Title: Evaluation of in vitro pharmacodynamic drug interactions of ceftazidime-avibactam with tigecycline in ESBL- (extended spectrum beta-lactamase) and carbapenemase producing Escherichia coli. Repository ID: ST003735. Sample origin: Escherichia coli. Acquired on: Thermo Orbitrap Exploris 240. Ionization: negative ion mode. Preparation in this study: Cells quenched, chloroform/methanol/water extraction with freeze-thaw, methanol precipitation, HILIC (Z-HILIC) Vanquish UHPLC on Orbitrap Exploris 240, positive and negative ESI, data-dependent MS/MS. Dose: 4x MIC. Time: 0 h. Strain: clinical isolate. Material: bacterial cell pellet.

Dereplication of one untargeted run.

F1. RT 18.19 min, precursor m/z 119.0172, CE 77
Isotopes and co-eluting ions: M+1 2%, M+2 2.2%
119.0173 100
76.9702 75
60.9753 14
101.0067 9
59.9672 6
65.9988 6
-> Ion formula probably C4H7O2S-. Likely class: Sulfonyls.
Assigned peaks: m/z 119.0173 C4H7O2S- (precursor); m/z 101.0067 C4H5OS- loss of H2O; m/z 76.9702 CHO2S- loss of C3H6; m/z 60.9753 CHOS- loss of C3H6O

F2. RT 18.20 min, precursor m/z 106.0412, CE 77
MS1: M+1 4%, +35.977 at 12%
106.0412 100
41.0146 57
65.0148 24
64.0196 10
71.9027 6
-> C5H4N3-; most likely C5H5N3 as [M-H]-. No structure assigned.
Chance of each structure for C5H5N3 [M-H]-: 5-ethynyl-1H-imidazol-2-amine, C#Cc1cnc(N)[nH]1: 0.10; CC(CC#N)=NC#N (in silico): 0.04; other: 0.86
Assigned peaks: m/z 106.0412 C5H4N3- (precursor); m/z 65.0148 C3HN2- loss of C2H3N; m/z 64.0196 C4H2N- loss of CH2N2

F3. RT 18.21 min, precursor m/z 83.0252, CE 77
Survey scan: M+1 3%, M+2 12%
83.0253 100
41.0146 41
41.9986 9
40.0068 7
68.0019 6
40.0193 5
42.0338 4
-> C3H3N2O-; most likely C3H4N2O as [M-H]-. No structure assigned.
Chance of each structure for C3H4N2O [M-H]-: N-cyanoacetamide, CC(=O)NC#N: 0.31; other: 0.69
Assigned peaks: m/z 83.0253 C3H3N2O- (precursor); m/z 68.0019 C2N2O-•; m/z 41.9986 CNO- loss of C2H3N; m/z 40.0193 C2H2N- loss of HNCO

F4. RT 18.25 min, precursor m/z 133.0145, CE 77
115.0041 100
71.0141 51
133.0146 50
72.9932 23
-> The ion is C4H5O5-. Likely class: Hydroxy acids and derivatives.
Assigned peaks: m/z 133.0146 C4H5O5- (precursor); m/z 115.0041 C4H3O4- loss of H2O; m/z 72.9932 C2HO3- loss of C2H4O2; m/z 71.0141 C3H3O2- loss of CH2O3

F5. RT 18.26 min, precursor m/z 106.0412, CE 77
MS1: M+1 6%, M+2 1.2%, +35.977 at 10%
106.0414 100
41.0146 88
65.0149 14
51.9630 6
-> C5H4N3-; most likely C5H5N3 as [M-H]-. No structure assigned.
Assigned peaks: m/z 106.0414 C5H4N3- (precursor); m/z 65.0149 C3HN2- loss of C2H3N
